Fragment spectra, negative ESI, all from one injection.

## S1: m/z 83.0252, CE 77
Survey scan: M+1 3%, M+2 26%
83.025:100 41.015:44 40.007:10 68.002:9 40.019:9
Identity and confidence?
Likely formula C3H4N2O ([M-H]-, ion C3H3N2O-). Retention time: 4.2 min.
Ranked candidates for C3H4N2O [M-H]-: N-cyanoacetamide, CC(=O)NC#N 0.43 | something else 0.57

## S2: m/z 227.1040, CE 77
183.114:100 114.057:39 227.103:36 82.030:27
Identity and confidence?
Likely formula C10H16N2O4 ([M-H]-, ion C10H15N2O4-). Retention time: 4.3 min.
Ranked candidates for C10H16N2O4 [M-H]-: Pyroglutamylvaline, CC(C)C(NC(=O)C1CCC(=O)N1)C(=O)O 0.28 | 3-(3,6-dioxo-5-propan-2-ylpiperazin-2-yl)propanoic acid, CC(C)C1NC(=O)C(CCC(=O)O)NC1=O 0.08 | something else 0.64

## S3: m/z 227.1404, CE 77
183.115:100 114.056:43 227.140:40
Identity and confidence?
Composition C11H19N2O3-; not identified further. Retention time: 4.3 min.

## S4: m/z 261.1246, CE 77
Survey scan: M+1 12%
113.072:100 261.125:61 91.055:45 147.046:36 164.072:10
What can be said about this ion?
Composition C14H17N2O3-; not identified further. Class: Carboxylic acids and derivatives. Retention time: 4.3 min.

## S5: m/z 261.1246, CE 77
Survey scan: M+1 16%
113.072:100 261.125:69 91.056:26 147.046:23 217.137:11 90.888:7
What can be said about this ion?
Composition C14H17N2O3-; not identified further. Retention time: 4.2 min.

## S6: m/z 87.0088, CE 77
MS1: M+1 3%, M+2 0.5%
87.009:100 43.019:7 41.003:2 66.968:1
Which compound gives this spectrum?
Composition C3H3O3-; not identified further. Retention time: 4.2 min.

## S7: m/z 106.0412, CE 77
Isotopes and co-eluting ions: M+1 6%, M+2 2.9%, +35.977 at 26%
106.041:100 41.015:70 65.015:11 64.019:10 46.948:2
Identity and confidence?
Likely formula C5H5N3 ([M-H]-, ion C5H4N3-). Retention time: 4.3 min.
Ranked candidates for C5H5N3 [M-H]-: 5-ethynyl-1H-imidazol-2-amine, C#Cc1cnc(N)[nH]1 0.11 | CC(CC#N)=NC#N (in silico) 0.04 | something else 0.85

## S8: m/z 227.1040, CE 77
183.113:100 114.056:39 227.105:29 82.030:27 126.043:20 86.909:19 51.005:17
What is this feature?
Likely formula C10H16N2O4 ([M-H]-, ion C10H15N2O4-). Retention time: 4.2 min.

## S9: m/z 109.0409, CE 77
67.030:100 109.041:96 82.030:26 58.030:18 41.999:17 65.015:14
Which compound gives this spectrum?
Likely formula C5H6N2O ([M-H]-, ion C5H5N2O-). Retention time: 4.2 min.
Ranked candidates for C5H6N2O [M-H]-: N-(1-cyanoethenyl)acetamide, C=C(C#N)NC(C)=O 0.09 | 1-(1H-pyrazol-4-yl)ethanone, CC(=O)c1cn[nH]c1 0.09 | something else 0.82

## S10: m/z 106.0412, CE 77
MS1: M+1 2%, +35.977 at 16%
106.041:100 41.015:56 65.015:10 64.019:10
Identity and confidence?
Likely formula C5H5N3 ([M-H]-, ion C5H4N3-). Retention time: 4.2 min.
Ranked candidates for C5H5N3 [M-H]-: 5-ethynyl-1H-imidazol-2-amine, C#Cc1cnc(N)[nH]1 0.11 | CC(CC#N)=NC#N (in silico) 0.04 | something else 0.85

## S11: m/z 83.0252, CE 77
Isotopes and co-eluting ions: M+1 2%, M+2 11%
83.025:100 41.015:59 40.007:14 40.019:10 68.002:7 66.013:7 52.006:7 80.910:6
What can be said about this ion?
Likely formula C3H4N2O ([M-H]-, ion C3H3N2O-). Retention time: 4.3 min.
Ranked candidates for C3H4N2O [M-H]-: N-cyanoacetamide, CC(=O)NC#N 0.43 | something else 0.57

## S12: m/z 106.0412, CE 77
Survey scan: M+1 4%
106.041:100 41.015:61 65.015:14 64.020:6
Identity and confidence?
Likely formula C5H5N3 ([M-H]-, ion C5H4N3-). Retention time: 4.2 min.
Ranked candidates for C5H5N3 [M-H]-: 5-ethynyl-1H-imidazol-2-amine, C#Cc1cnc(N)[nH]1 0.11 | CC(CC#N)=NC#N (in silico) 0.04 | something else 0.85

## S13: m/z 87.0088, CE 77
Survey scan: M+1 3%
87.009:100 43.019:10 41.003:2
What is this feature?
Composition C3H3O3-; not identified further. Retention time: 4.3 min.

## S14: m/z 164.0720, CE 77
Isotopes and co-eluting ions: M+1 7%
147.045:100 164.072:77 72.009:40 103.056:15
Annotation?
Best structure, with high confidence: Phenylalanine, NC(Cc1ccccc1)C(=O)O (C9H11NO2, [M-H]-). Retention time: 4.3 min.
Ranked candidates for C9H11NO2 [M-H]-: Phenylalanine, NC(Cc1ccccc1)C(=O)O 0.97 | something else 0.03

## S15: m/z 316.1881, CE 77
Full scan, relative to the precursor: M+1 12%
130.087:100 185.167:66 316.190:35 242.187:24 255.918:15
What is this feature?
Likely formula C14H27N3O5 ([M-H]-, ion C14H26N3O5-). Class: Carboxylic acids and derivatives. Retention time: 4.2 min.
Ranked candidates for C14H27N3O5 [M-H]-: Ser-Val-Ile, CCC(C)C(NC(=O)C(NC(=O)C(N)CO)C(C)C)C(=O)O 0.11 | Ser-Val-Leu, CC(C)CC(NC(=O)C(NC(=O)C(N)CO)C(C)C)C(=O)O 0.07 | something else 0.82

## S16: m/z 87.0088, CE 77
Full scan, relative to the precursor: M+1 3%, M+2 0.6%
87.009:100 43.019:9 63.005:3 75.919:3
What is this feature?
Composition C3H3O3-; not identified further. Retention time: 4.3 min.

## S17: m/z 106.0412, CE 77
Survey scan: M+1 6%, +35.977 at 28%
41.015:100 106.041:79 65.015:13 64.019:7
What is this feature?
Likely formula C5H5N3 ([M-H]-, ion C5H4N3-). Retention time: 4.3 min.
Ranked candidates for C5H5N3 [M-H]-: 5-ethynyl-1H-imidazol-2-amine, C#Cc1cnc(N)[nH]1 0.11 | CC(CC#N)=NC#N (in silico) 0.04 | something else 0.85

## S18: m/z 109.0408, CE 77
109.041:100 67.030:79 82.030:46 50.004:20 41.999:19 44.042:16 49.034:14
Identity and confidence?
Likely formula C5H6N2O ([M-H]-, ion C5H5N2O-). Retention time: 4.3 min.
Ranked candidates for C5H6N2O [M-H]-: N-(1-cyanoethenyl)acetamide, C=C(C#N)NC(C)=O 0.09 | 1-(1H-pyrazol-4-yl)ethanone, CC(=O)c1cn[nH]c1 0.09 | something else 0.82

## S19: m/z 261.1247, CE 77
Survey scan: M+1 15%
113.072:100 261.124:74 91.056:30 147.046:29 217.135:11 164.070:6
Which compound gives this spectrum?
Composition C14H17N2O3-; not identified further. Class: Carboxylic acids and derivatives. Retention time: 4.3 min.

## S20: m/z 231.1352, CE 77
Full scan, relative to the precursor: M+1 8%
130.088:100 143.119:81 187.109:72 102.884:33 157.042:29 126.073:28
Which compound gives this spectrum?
Likely formula C10H20N2O4 ([M-H]-, ion C10H19N2O4-). Retention time: 4.2 min.
Ranked candidates for C10H20N2O4 [M-H]-: Threonylleucine, CC(C)CC(NC(=O)C(N)C(C)O)C(=O)O 0.30 | Thr-Ile, CCC(C)C(NC(=O)C(N)C(C)O)C(=O)O 0.20 | something else 0.50

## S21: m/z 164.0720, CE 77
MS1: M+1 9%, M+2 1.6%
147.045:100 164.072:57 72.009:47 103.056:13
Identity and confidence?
Best structure, with high confidence: Phenylalanine, NC(Cc1ccccc1)C(=O)O (C9H11NO2, [M-H]-). Retention time: 4.2 min.
Ranked candidates for C9H11NO2 [M-H]-: Phenylalanine, NC(Cc1ccccc1)C(=O)O 0.97 | something else 0.03

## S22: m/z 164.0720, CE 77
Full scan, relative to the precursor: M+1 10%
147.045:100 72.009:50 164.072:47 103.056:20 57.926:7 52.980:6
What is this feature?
Best structure, with high confidence: Phenylalanine, NC(Cc1ccccc1)C(=O)O (C9H11NO2, [M-H]-). Retention time: 4.3 min.
Ranked candidates for C9H11NO2 [M-H]-: Phenylalanine, NC(Cc1ccccc1)C(=O)O 0.96 | something else 0.04

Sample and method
Organism or sample type: Escherichia coli
Mass spectrometer: Thermo Orbitrap Exploris 240
Time: 4 h
Dose: 4x MIC
Material: bacterial cell pellet
Strain: clinical isolate
Title: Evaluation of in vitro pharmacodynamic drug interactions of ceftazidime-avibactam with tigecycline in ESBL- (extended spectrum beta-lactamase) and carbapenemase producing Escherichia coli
